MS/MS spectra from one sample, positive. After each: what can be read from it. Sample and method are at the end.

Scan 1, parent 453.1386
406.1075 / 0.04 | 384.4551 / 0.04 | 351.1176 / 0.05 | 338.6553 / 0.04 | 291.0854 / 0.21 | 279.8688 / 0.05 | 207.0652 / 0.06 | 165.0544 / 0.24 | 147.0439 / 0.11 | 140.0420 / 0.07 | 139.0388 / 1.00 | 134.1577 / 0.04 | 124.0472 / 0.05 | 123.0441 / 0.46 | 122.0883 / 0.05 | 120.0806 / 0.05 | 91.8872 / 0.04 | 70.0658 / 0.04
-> C21H25O11+; most likely C21H24O11 as [M+H]+. No structure assigned. Likely class: Flavonoids. Confidence 0.97. RT = 0.9 min.
Chance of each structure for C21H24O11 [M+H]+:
- Catechin 7-O-glucopyranoside, OCC1OC(Oc2cc(O)c3c(c2)OC(c2ccc(O)c(O)c2)C(O)C3)C(O)C(O)C1O, p=0.50
- Catechin-5-O-glucoside, OCC1OC(Oc2cc(O)cc3c2CC(O)C(c2ccc(O)c(O)c2)O3)C(O)C(O)C1O, p=0.17
- Catechin 4'-O-glucopyranoside, OCC1OC(Oc2ccc(C3Oc4cc(O)cc(O)c4CC3O)cc2O)C(O)C(O)C1O, p=0.07
- Catechin 3'-glucoside, OCC1OC(Oc2cc(C3Oc4cc(O)cc(O)c4CC3O)ccc2O)C(O)C(O)C1O, p=0.05
- something else, p=0.21
Fragment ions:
- 123.0441 = C7H7O2+
- 139.0388 = C7H7O3+
- 147.0439 = C9H7O2+
- 165.0544 = C9H9O3+
- 207.0652 = C11H11O4+

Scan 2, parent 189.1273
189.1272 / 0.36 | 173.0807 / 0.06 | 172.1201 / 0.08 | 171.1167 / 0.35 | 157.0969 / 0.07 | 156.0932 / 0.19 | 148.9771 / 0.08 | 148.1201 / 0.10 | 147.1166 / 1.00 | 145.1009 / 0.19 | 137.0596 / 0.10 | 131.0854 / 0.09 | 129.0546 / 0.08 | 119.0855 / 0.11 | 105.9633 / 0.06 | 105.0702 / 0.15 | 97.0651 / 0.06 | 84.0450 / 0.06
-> The ion is C13H17O+. Confidence 0.93. RT = 1.2 min.
Fragment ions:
- 97.0651 = C6H9O+ loss of C7H8
- 105.0702 = C8H9+ loss of C5H8O
- 119.0855 = C9H11+ loss of C4H6O
- 131.0854 = C10H11+ loss of C3H6O
- 145.1009 = C11H13+ loss of C2H4O
- 147.1166 = C11H15+ loss of C2H2O
- 156.0932 = C12H12+•
- 171.1167 = C13H15+ loss of H2O
- 189.1272 = C13H17O+ (precursor)

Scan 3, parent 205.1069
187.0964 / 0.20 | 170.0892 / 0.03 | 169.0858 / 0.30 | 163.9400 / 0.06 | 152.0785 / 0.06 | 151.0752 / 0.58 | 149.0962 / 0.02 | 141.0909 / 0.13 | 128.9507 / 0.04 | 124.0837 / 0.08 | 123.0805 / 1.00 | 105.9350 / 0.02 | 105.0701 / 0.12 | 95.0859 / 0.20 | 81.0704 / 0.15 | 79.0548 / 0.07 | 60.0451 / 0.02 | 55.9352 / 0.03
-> C9H17O5+; most likely C9H16O5 as [M+H]+. No structure assigned. Confidence 0.97. RT = 1.8 min.
Fragment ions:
- 79.0548 = C6H7+
- 81.0704 = C6H9+
- 95.0859 = C7H11+
- 105.0701 = C8H9+
- 123.0805 = C8H11O+ loss of CH6O4
- 141.0909 = C8H13O2+ loss of CH2O2 + H2O
- 151.0752 = C9H11O2+ loss of 3 H2O
- 169.0858 = C9H13O3+ loss of 2 H2O
- 187.0964 = C9H15O4+ loss of H2O

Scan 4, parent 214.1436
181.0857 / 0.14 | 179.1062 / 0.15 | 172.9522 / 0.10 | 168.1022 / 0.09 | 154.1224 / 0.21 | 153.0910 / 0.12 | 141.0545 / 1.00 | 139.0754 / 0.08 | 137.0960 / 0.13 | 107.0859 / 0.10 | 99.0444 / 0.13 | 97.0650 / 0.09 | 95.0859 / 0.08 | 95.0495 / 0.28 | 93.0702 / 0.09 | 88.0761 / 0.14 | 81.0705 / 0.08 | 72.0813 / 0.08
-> The ion is C11H20NO3+. Confidence 0.99. RT = 1.9 min.
Fragment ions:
- 81.0705 = C6H9+
- 93.0702 = C7H9+
- 95.0495 = C6H7O+
- 95.0859 = C7H11+
- 97.0650 = C6H9O+
- 99.0444 = C5H7O2+
- 107.0859 = C8H11+
- 137.0960 = C9H13O+ loss of C2H7NO2
- 139.0754 = C8H11O2+ loss of C3H9NO
- 141.0545 = C7H9O3+ loss of C4H11N
- 153.0910 = C9H13O2+ loss of C2H7NO
- 154.1224 = C9H16NO+ loss of C2H4O2
- 168.1022 = C9H14NO2+ loss of C2H6O
- 179.1062 = C11H15O2+ loss of H2O + NH3

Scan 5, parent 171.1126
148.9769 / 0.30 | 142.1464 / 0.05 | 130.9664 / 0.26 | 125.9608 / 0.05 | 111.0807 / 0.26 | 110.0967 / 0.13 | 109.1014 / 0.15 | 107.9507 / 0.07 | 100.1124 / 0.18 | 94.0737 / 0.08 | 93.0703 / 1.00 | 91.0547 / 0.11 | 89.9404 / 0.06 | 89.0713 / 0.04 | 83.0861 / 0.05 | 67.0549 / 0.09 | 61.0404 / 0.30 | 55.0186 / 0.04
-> C8H15N2O2+; most likely C8H14N2O2 as [M+H]+. No structure assigned. Confidence 0.94. RT = 2.0 min.
Fragment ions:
- 55.0186 = C3H3O+
- 67.0549 = C5H7+
- 83.0861 = C6H11+ loss of C2H4N2O2
- 91.0547 = C7H7+ loss of CH8N2O2
- 93.0703 = C7H9+ loss of CH6N2O2
- 100.1124 = C6H14N+ loss of C2HNO2
- 110.0967 = C7H12N+ loss of CH3NO2
- 111.0807 = C7H11O+ loss of CH4N2O

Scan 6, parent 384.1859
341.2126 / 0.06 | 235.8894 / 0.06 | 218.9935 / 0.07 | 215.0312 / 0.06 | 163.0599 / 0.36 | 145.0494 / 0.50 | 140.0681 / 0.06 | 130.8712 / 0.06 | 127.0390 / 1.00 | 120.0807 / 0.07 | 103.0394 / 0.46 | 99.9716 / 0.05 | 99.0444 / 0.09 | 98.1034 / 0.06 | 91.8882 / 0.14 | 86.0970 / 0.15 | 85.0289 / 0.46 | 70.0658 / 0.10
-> C15H30NO10+; most likely C15H26O10 as [M+NH4]+. No structure assigned. Confidence 0.94. RT = 2.2 min.
Chance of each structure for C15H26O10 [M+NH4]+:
- CC(C)OC1OC(COC(=O)CC(C)(O)CC(=O)O)C(O)C(O)C1O, p=0.22
- CC(C)OC1OC(CO)C(OC(=O)CC(C)(O)CC(=O)O)C(O)C1O, p=0.13
- something else, p=0.65
Fragment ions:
- 85.0289 = C4H5O2+
- 99.0444 = C5H7O2+
- 103.0394 = C4H7O3+
- 127.0390 = C6H7O3+
- 145.0494 = C6H9O4+
- 163.0599 = C6H11O5+

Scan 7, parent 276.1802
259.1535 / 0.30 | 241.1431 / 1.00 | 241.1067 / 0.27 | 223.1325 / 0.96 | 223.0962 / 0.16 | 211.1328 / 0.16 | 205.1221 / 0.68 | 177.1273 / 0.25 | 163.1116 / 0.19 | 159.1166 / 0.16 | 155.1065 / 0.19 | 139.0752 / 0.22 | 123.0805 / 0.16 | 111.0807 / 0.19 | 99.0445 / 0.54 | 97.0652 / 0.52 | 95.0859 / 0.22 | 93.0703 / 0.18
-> C13H26NO5+; most likely C13H22O5 as [M+NH4]+. No structure assigned. Confidence 0.97. RT = 2.5 min.
Fragment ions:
- 93.0703 = C7H9+
- 95.0859 = C7H11+
- 97.0652 = C6H9O+
- 99.0445 = C5H7O2+
- 111.0807 = C7H11O+
- 123.0805 = C8H11O+
- 139.0752 = C8H11O2+
- 155.1065 = C9H15O2+
- 159.1166 = C12H15+
- 163.1116 = C11H15O+
- 177.1273 = C12H17O+ loss of CH9NO4
- 205.1221 = C13H17O2+ loss of H9NO3
- 211.1328 = C12H19O3+ loss of CH7NO2
- 223.1325 = C13H19O3+ loss of 2 H2O + NH3
- 241.1431 = C13H21O4+ loss of H2O + NH3
- 259.1535 = C13H23O5+ loss of NH3

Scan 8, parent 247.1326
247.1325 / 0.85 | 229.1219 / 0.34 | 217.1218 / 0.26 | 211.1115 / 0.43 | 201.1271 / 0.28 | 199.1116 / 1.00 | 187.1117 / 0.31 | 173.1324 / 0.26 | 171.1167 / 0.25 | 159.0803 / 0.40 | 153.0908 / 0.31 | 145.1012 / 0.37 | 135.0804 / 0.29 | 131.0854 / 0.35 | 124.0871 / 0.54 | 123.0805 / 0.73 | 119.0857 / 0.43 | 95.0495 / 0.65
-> The ion is C15H19O3+. Confidence 1.00. RT = 2.5 min.
Fragment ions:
- 95.0495 = C6H7O+
- 119.0857 = C9H11+
- 123.0805 = C8H11O+
- 131.0854 = C10H11+
- 135.0804 = C9H11O+
- 145.1012 = C11H13+
- 153.0908 = C9H13O2+ loss of C6H6O
- 159.0803 = C11H11O+ loss of C4H8O2
- 171.1167 = C13H15+ loss of C2H4O3
- 173.1324 = C13H17+ loss of C2H2O3
- 187.1117 = C13H15O+ loss of C2H4O2
- 199.1116 = C14H15O+ loss of CH4O2
- 201.1271 = C14H17O+ loss of CH2O2
- 211.1115 = C15H15O+ loss of 2 H2O
- 217.1218 = C14H17O2+ loss of CH2O
- 229.1219 = C15H17O2+ loss of H2O
- 247.1325 = C15H19O3+ (precursor)

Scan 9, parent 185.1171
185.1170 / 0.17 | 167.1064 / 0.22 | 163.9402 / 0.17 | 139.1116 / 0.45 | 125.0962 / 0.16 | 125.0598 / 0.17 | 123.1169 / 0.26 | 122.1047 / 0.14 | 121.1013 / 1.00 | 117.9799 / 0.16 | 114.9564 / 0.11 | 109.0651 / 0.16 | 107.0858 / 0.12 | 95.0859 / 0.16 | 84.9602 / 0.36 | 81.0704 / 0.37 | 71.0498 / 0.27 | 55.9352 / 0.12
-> The ion is C10H17O3+. Confidence 1.00. RT = 2.5 min.
Fragment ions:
- 71.0498 = C4H7O+
- 81.0704 = C6H9+
- 95.0859 = C7H11+ loss of C3H6O3
- 107.0858 = C8H11+ loss of C2H6O3
- 109.0651 = C7H9O+ loss of C3H8O2
- 121.1013 = C9H13+ loss of CH2O2 + H2O
- 123.1169 = C9H15+ loss of CH2O3
- 125.0598 = C7H9O2+ loss of C3H8O
- 125.0962 = C8H13O+ loss of C2H4O2
- 139.1116 = C9H15O+ loss of CH2O2
- 167.1064 = C10H15O2+ loss of H2O
- 185.1170 = C10H17O3+ (precursor)

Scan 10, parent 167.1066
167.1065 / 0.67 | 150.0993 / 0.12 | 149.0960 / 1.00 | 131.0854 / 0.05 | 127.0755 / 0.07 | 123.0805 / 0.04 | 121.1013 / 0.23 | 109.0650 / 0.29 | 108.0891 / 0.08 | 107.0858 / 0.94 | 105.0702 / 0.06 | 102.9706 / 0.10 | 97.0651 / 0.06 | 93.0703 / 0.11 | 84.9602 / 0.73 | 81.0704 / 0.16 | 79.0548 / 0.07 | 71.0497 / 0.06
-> The ion is C10H15O2+. Confidence 1.00. RT = 2.7 min.
Fragment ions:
- 71.0497 = C4H7O+ loss of C6H8O
- 79.0548 = C6H7+ loss of C4H8O2
- 81.0704 = C6H9+ loss of C4H6O2
- 93.0703 = C7H9+ loss of C3H6O2
- 97.0651 = C6H9O+ loss of C4H6O
- 105.0702 = C8H9+ loss of C2H6O2
- 107.0858 = C8H11+ loss of C2H4O2
- 109.0650 = C7H9O+ loss of C3H6O
- 121.1013 = C9H13+ loss of CH2O2
- 123.0805 = C8H11O+ loss of C2H4O
- 127.0755 = C7H11O2+ loss of C3H4
- 131.0854 = C10H11+ loss of 2 H2O
- 149.0960 = C10H13O+ loss of H2O
- 167.1065 = C10H15O2+ (precursor)

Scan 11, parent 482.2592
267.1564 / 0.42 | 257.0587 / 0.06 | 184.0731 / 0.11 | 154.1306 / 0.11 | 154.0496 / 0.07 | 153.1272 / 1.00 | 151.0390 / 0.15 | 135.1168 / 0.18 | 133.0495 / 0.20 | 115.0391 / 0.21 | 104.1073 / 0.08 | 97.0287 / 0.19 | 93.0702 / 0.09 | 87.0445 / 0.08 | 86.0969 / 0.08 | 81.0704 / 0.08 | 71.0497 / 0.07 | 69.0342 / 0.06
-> C21H40NO11+; most likely C21H36O11 as [M+NH4]+. No structure assigned. Confidence 0.94. RT = 2.8 min.
Chance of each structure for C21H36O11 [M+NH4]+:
- C=CC1(C)CCC(C(C)(C)OC2OC(COC3OCC(O)(CO)C3O)C(O)C(O)C2O)O1, p=0.13
- CC1(C)C2CCC(O)(COC3OC(COC4OCC(O)(CO)C4O)C(O)C(O)C3O)C1C2, p=0.04
- CC1(C)OC2(C)CCC1CC2OC1OC(COC2OCC(O)(CO)C2O)C(O)C(O)C1O, p=0.04
- Linalool oxide D 3-[apiosyl-(1->6)-glucoside], C=CC1(C)CCC(OC2OC(COC3OCC(O)(CO)C3O)C(O)C(O)C2O)C(C)(C)O1, p=0.04
- something else, p=0.75
Fragment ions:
- 69.0342 = C4H5O+
- 71.0497 = C4H7O+
- 81.0704 = C6H9+
- 87.0445 = C4H7O2+
- 93.0702 = C7H9+
- 97.0287 = C5H5O2+
- 115.0391 = C5H7O3+
- 133.0495 = C5H9O4+
- 135.1168 = C10H15+
- 151.0390 = C8H7O3+
- 153.1272 = C10H17O+
- 154.0496 = C7H8NO3+
- 184.0731 = C9H12O4+•

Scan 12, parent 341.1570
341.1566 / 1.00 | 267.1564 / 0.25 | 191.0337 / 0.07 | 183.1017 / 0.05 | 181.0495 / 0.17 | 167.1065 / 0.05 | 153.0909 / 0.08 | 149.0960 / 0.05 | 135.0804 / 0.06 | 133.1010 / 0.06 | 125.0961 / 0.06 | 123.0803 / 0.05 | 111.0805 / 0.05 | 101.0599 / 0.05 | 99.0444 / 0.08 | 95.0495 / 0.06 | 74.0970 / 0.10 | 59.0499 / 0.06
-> C15H26NaO7+; most likely C15H26O7 as [M+Na]+. No structure assigned. Another ion of the same compound would help confirm this. Confidence 0.92. RT = 3.0 min.
Fragment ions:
- 59.0499 = C3H7O+
- 95.0495 = C6H7O+
- 99.0444 = C5H7O2+
- 101.0599 = C5H9O2+
- 111.0805 = C7H11O+
- 123.0803 = C8H11O+
- 125.0961 = C8H13O+
- 133.1010 = C10H13+
- 135.0804 = C9H11O+
- 149.0960 = C10H13O+
- 153.0909 = C9H13O2+
- 167.1065 = C10H15O2+
- 181.0495 = C9H9O4+
- 183.1017 = C10H15O3+
- 267.1564 = C13H24NaO4+ loss of C2H2O3
- 341.1566 = C15H26NaO7+ (precursor)

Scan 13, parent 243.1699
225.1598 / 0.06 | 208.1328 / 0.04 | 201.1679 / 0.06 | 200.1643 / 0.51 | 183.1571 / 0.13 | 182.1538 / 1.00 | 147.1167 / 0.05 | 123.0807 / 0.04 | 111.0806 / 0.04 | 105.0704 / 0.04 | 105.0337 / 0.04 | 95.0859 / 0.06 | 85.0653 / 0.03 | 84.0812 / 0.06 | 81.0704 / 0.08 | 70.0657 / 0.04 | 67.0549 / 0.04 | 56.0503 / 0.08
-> C12H23N2O3+; most likely C12H22N2O3 as [M+H]+. No structure assigned. Confidence 0.89. RT = 3.2 min.
Fragment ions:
- 56.0503 = C3H6N+
- 81.0704 = C6H9+
- 84.0812 = C5H10N+
- 95.0859 = C7H11+
- 147.1167 = C11H15+ loss of CH8N2O3
- 182.1538 = C11H20NO+ loss of CH3NO2
- 200.1643 = C11H22NO2+ loss of HNCO
- 225.1598 = C12H21N2O2+ loss of H2O

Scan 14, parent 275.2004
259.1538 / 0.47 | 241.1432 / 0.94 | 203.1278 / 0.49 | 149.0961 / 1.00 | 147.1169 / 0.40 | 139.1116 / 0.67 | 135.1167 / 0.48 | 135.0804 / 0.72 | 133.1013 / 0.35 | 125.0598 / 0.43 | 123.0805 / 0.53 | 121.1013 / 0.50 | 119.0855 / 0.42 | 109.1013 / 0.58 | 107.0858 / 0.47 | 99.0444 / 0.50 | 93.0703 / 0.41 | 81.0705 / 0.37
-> The ion is C18H27O2+. Likely class: Prenol lipids. Confidence 1.00. RT = 3.2 min.
Fragment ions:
- 81.0705 = C6H9+
- 93.0703 = C7H9+
- 99.0444 = C5H7O2+
- 107.0858 = C8H11+
- 109.1013 = C8H13+
- 119.0855 = C9H11+
- 121.1013 = C9H13+
- 123.0805 = C8H11O+
- 125.0598 = C7H9O2+
- 133.1013 = C10H13+
- 135.0804 = C9H11O+
- 135.1167 = C10H15+
- 139.1116 = C9H15O+
- 147.1169 = C11H15+
- 149.0961 = C10H13O+

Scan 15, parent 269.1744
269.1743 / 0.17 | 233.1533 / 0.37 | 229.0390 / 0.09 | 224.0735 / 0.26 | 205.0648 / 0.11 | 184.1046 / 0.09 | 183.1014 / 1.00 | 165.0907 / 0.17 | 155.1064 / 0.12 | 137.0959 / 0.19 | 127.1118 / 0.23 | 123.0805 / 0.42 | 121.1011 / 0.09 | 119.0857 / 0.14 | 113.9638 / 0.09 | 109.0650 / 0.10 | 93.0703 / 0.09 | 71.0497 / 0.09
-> The ion is C15H25O4+. Confidence 0.99. RT = 3.4 min.
Fragment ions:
- 71.0497 = C4H7O+
- 93.0703 = C7H9+
- 109.0650 = C7H9O+
- 119.0857 = C9H11+
- 121.1011 = C9H13+
- 123.0805 = C8H11O+
- 127.1118 = C8H15O+
- 137.0959 = C9H13O+
- 155.1064 = C9H15O2+
- 165.0907 = C10H13O2+
- 183.1014 = C10H15O3+ loss of C5H10O
- 233.1533 = C15H21O2+ loss of 2 H2O
- 269.1743 = C15H25O4+ (precursor)

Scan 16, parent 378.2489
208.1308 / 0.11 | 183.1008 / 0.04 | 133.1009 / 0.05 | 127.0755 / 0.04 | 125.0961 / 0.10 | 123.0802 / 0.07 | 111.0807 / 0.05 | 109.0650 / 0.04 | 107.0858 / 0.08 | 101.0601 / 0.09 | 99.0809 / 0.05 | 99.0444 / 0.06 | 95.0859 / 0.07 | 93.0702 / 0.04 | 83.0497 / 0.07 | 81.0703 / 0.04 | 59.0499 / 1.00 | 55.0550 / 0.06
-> C18H36NO7+; most likely C18H32O7 as [M+NH4]+. No structure assigned. Confidence 0.96. RT = 3.4 min.
Fragment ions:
- 55.0550 = C4H7+
- 59.0499 = C3H7O+
- 81.0703 = C6H9+
- 83.0497 = C5H7O+
- 95.0859 = C7H11+
- 99.0444 = C5H7O2+
- 99.0809 = C6H11O+
- 101.0601 = C5H9O2+
- 107.0858 = C8H11+
- 111.0807 = C7H11O+
- 123.0802 = C8H11O+
- 125.0961 = C8H13O+
- 133.1009 = C10H13+

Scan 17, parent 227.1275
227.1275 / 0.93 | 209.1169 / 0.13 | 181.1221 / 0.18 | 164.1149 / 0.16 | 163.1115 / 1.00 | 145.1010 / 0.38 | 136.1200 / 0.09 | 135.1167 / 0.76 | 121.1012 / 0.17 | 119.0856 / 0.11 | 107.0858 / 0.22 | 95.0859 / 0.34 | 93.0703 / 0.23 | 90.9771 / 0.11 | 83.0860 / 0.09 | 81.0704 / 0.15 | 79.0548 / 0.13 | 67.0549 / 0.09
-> Level 3: related to the [M+H]+ ion of Dihydroactinidiolide, CC1(C)CCCC2(C)OC(=O)C=C12, with +CH2O2 (+46.0055 Da). So [M+H]+ of C12H18O4. The link is tentative. RT = 3.5 min.
Fragment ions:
- 67.0549 = C5H7+
- 79.0548 = C6H7+
- 81.0704 = C6H9+
- 93.0703 = C7H9+
- 95.0859 = C7H11+
- 107.0858 = C8H11+
- 119.0856 = C9H11+
- 121.1012 = C9H13+
- 135.1167 = C10H15+ loss of C2H4O4
- 145.1010 = C11H13+ loss of CH6O4
- 163.1115 = C11H15O+ loss of CH2O2 + H2O
- 181.1221 = C11H17O2+ loss of CH2O2
- 209.1169 = C12H17O3+ loss of H2O
- 227.1275 = C12H19O4+ (precursor)

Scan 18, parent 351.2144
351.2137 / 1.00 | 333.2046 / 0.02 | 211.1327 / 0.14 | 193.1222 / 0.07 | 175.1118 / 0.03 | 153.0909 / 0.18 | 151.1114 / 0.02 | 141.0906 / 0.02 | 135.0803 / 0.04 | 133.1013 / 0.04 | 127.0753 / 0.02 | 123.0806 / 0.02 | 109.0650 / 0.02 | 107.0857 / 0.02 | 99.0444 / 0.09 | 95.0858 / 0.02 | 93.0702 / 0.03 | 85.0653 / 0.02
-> Tentative composition C18H32NaO5+. Confidence 0.64. RT = 3.6 min.
Fragment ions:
- 85.0653 = C5H9O+
- 93.0702 = C7H9+
- 95.0858 = C7H11+
- 99.0444 = C5H7O2+
- 107.0857 = C8H11+
- 109.0650 = C7H9O+
- 123.0806 = C8H11O+
- 127.0753 = C7H11O2+
- 133.1013 = C10H13+
- 135.0803 = C9H11O+
- 141.0906 = C8H13O2+
- 151.1114 = C10H15O+
- 153.0909 = C9H13O2+
- 175.1118 = C12H15O+
- 193.1222 = C12H17O2+
- 211.1327 = C12H19O3+
- 333.2046 = C18H30NaO4+ loss of H2O
- 351.2137 = C18H32NaO5+ (precursor)

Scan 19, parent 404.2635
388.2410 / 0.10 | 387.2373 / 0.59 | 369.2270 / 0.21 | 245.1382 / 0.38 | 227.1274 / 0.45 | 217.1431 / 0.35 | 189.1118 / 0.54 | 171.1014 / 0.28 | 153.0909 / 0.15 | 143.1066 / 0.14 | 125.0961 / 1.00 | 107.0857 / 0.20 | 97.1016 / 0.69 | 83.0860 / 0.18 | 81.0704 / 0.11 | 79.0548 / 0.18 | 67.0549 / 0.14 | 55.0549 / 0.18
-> The ion is C20H38NO7+. Confidence 0.98. RT = 3.9 min.
Fragment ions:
- 55.0549 = C4H7+
- 67.0549 = C5H7+
- 79.0548 = C6H7+
- 81.0704 = C6H9+
- 83.0860 = C6H11+
- 97.1016 = C7H13+
- 107.0857 = C8H11+
- 125.0961 = C8H13O+
- 143.1066 = C8H15O2+
- 153.0909 = C9H13O2+
- 171.1014 = C9H15O3+
- 189.1118 = C9H17O4+
- 217.1431 = C11H21O4+
- 227.1274 = C12H19O4+
- 245.1382 = C12H21O5+
- 369.2270 = C20H33O6+ loss of H2O + NH3
- 387.2373 = C20H35O7+ loss of NH3

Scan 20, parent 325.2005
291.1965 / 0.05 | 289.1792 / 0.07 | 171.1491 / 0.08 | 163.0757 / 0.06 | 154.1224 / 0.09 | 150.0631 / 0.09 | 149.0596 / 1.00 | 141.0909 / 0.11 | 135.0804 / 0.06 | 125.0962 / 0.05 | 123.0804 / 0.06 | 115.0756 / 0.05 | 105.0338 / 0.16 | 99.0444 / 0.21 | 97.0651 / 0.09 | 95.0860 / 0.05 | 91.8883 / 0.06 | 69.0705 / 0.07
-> C18H29O5+; most likely C18H28O5 as [M+H]+. No structure assigned. Likely class: Benzene and substituted derivatives. Confidence 0.93. RT = 4.0 min.
Chance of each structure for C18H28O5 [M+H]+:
- 2-[2-[2-(2-methylbutoxy)ethoxy]ethoxy]ethyl benzoate, CCC(C)COCCOCCOCCOC(=O)c1ccccc1, p=0.10
- 2-[2-(2-pentoxyethoxy)ethoxy]ethyl benzoate, CCCCCOCCOCCOCCOC(=O)c1ccccc1, p=0.04
- something else, p=0.86
Fragment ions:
- 69.0705 = C5H9+
- 95.0860 = C7H11+
- 97.0651 = C6H9O+
- 99.0444 = C5H7O2+
- 105.0338 = C7H5O+
- 115.0756 = C6H11O2+
- 123.0804 = C8H11O+
- 125.0962 = C8H13O+
- 135.0804 = C9H11O+
- 141.0909 = C8H13O2+
- 149.0596 = C9H9O2+
- 163.0757 = C10H11O2+

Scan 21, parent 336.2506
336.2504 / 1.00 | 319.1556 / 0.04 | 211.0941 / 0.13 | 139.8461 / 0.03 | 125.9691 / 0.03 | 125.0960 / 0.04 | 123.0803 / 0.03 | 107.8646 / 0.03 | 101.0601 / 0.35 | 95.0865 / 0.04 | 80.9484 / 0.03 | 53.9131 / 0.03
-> The ion is C18H35NNaO3+. Another ion of the same compound would help confirm this. Confidence 0.98. RT = 4.1 min.
Fragment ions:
- 95.0865 = C7H11+
- 101.0601 = C5H9O2+
- 123.0803 = C8H11O+
- 125.0960 = C8H13O+
- 336.2504 = C18H35NNaO3+ (precursor)

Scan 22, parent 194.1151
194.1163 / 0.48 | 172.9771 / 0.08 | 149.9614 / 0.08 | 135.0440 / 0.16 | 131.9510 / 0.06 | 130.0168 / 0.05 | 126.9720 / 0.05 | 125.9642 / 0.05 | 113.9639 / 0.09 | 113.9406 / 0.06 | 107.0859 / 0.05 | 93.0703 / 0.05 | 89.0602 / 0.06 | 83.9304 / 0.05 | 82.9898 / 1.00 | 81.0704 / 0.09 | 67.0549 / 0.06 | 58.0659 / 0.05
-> The ion is C9H17NNaO2+. Another ion of the same compound would help confirm this. Confidence 0.93. RT = 4.2 min.
Fragment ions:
- 58.0659 = C3H8N+
- 67.0549 = C5H7+
- 81.0704 = C6H9+
- 93.0703 = C7H9+
- 107.0859 = C8H11+ loss of CH6NNaO2
- 194.1163 = C9H17NNaO2+ (precursor)

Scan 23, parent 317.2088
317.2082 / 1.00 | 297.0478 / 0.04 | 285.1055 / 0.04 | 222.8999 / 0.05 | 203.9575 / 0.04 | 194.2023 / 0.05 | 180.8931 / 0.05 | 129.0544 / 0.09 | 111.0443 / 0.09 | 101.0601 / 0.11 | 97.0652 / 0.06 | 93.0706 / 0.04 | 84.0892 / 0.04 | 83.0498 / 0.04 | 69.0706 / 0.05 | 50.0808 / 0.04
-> The ion is C18H30NaO3+. Another ion of the same compound would help confirm this. Confidence 0.96. RT = 4.2 min.
Fragment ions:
- 69.0706 = C5H9+
- 83.0498 = C5H7O+
- 93.0706 = C7H9+
- 97.0652 = C6H9O+
- 101.0601 = C5H9O2+
- 111.0443 = C6H7O2+
- 129.0544 = C6H9O3+
- 317.2082 = C18H30NaO3+ (precursor)

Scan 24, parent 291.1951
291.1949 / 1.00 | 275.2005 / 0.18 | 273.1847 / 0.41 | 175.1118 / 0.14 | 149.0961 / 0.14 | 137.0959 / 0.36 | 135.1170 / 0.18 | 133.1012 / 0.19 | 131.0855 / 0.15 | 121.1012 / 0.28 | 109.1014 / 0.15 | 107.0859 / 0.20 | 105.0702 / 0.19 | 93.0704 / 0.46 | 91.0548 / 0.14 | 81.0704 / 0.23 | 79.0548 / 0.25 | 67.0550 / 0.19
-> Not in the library, but it fragments like FA 18:4 offset by +13.9793 = +O -H2. Ion C18H27O3+, neutral C18H26O3. The formula is firmer than the structure. RT = 4.4 min.
Fragment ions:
- 67.0550 = C5H7+
- 79.0548 = C6H7+
- 81.0704 = C6H9+
- 91.0548 = C7H7+
- 93.0704 = C7H9+
- 105.0702 = C8H9+
- 107.0859 = C8H11+
- 109.1014 = C8H13+
- 121.1012 = C9H13+
- 131.0855 = C10H11+
- 133.1012 = C10H13+
- 135.1170 = C10H15+
- 137.0959 = C9H13O+
- 149.0961 = C10H13O+
- 175.1118 = C12H15O+
- 273.1847 = C18H25O2+ loss of H2O
- 291.1949 = C18H27O3+ (precursor)

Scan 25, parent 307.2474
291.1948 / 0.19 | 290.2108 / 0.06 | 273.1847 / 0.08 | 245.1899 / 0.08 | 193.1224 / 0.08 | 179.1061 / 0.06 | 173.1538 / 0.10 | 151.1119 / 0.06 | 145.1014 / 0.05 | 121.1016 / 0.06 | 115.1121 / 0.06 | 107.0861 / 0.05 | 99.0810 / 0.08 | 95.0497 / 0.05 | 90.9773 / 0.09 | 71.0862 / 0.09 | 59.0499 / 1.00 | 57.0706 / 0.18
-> C16H35O5+; most likely C16H34O5 as [M+H]+. No structure assigned. Likely class: Organooxygen compounds. Confidence 0.95. RT = 4.5 min.
Chance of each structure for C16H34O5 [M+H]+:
- CCCCOCC(C)OCC(C)OCC(C)OCC(C)O, p=0.28
- 3-[3-[3-(3-butoxypropoxy)propoxy]propoxy]propan-1-ol, CCCCOCCCOCCCOCCCOCCCO, p=0.05
- 2-[2-[2-(2-butoxypropoxy)propoxy]propoxy]propan-1-ol, CCCCOC(C)COC(C)COC(C)COC(C)CO, p=0.04
- something else, p=0.63
Fragment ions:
- 57.0706 = C4H9+
- 59.0499 = C3H7O+
- 71.0862 = C5H11+
- 95.0497 = C6H7O+
- 99.0810 = C6H11O+
- 107.0861 = C8H11+
- 115.1121 = C7H15O+
- 121.1016 = C9H13+
- 145.1014 = C11H13+
- 151.1119 = C10H15O+
- 173.1538 = C10H21O2+

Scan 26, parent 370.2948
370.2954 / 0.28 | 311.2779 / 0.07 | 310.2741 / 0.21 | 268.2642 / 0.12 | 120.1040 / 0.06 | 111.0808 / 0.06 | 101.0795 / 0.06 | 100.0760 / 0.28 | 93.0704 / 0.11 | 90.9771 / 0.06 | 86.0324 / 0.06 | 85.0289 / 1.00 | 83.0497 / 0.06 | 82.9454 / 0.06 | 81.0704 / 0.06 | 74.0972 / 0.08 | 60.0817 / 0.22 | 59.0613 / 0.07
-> The ion is C21H40NO4+. Confidence 1.00. RT = 4.7 min.
Fragment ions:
- 60.0817 = C3H10N+
- 74.0972 = C4H12N+
- 81.0704 = C6H9+
- 83.0497 = C5H7O+
- 85.0289 = C4H5O2+
- 93.0704 = C7H9+
- 100.0760 = C5H10NO+
- 111.0808 = C7H11O+
- 268.2642 = C17H34NO+
- 310.2741 = C19H36NO2+ loss of C2H4O2
- 370.2954 = C21H40NO4+ (precursor)

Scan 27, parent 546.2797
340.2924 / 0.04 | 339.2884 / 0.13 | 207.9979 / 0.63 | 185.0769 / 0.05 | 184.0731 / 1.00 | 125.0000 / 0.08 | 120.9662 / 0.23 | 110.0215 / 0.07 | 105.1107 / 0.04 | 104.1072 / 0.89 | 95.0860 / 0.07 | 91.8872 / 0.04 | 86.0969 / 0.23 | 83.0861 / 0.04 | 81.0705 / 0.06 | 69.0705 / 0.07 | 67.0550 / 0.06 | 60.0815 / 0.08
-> The ion is C24H46NNaO9P+. Likely class: Glycerophospholipids. Another ion of the same compound would help confirm this. Confidence 0.98. RT = 5.3 min.
Fragment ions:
- 60.0815 = C3H10N+
- 67.0550 = C5H7+
- 69.0705 = C5H9+
- 81.0705 = C6H9+
- 83.0861 = C6H11+
- 86.0969 = C5H12N+
- 95.0860 = C7H11+
- 104.1072 = C5H14NO+
- 110.0215 = C3H5NNaO2+
- 207.9979 = C3H8NNaO6P+
- 339.2884 = C19H40NaO3+

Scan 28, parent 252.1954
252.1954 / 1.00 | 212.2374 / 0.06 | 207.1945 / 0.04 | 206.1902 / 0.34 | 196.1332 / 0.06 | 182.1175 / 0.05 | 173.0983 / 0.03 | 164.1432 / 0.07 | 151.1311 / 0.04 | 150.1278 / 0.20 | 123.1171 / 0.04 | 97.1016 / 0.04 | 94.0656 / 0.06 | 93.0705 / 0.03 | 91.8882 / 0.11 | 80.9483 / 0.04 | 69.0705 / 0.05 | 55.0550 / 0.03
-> The ion is C15H26NO2+. Confidence 1.00. RT = 5.6 min.
Fragment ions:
- 55.0550 = C4H7+
- 69.0705 = C5H9+
- 93.0705 = C7H9+
- 94.0656 = C6H8N+
- 97.1016 = C7H13+
- 123.1171 = C9H15+
- 150.1278 = C10H16N+
- 164.1432 = C11H18N+ loss of C4H8O2
- 182.1175 = C10H16NO2+ loss of C5H10
- 196.1332 = C11H18NO2+ loss of C4H8
- 206.1902 = C14H24N+ loss of CH2O2
- 252.1954 = C15H26NO2+ (precursor)

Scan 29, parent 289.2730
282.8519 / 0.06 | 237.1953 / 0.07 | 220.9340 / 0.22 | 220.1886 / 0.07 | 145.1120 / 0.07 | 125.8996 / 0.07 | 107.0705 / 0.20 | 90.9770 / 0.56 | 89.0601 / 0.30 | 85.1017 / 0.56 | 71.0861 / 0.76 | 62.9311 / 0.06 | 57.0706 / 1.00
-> C17H37O3+; most likely C17H36O3 as [M+H]+. No structure assigned. Likely class: Organooxygen compounds. Confidence 0.97. RT = 6.1 min.
Chance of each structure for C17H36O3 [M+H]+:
- 2-(2-tridecoxyethoxy)ethanol, CCCCCCCCCCCCCOCCOCCO, p=0.30
- 2-[2-(11-methyldodecoxy)ethoxy]ethanol, CC(C)CCCCCCCCCCOCCOCCO, p=0.04
- something else, p=0.66
Fragment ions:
- 57.0706 = C4H9+
- 71.0861 = C5H11+
- 85.1017 = C6H13+
- 107.0705 = C4H11O3+

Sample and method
Source: Homo sapiens
Mass spectrometer: Q Exactive
Study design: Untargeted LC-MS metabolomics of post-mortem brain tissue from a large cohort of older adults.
Sample metadata: material: brain tissue
Study: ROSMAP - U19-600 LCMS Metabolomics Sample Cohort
Tags: brain
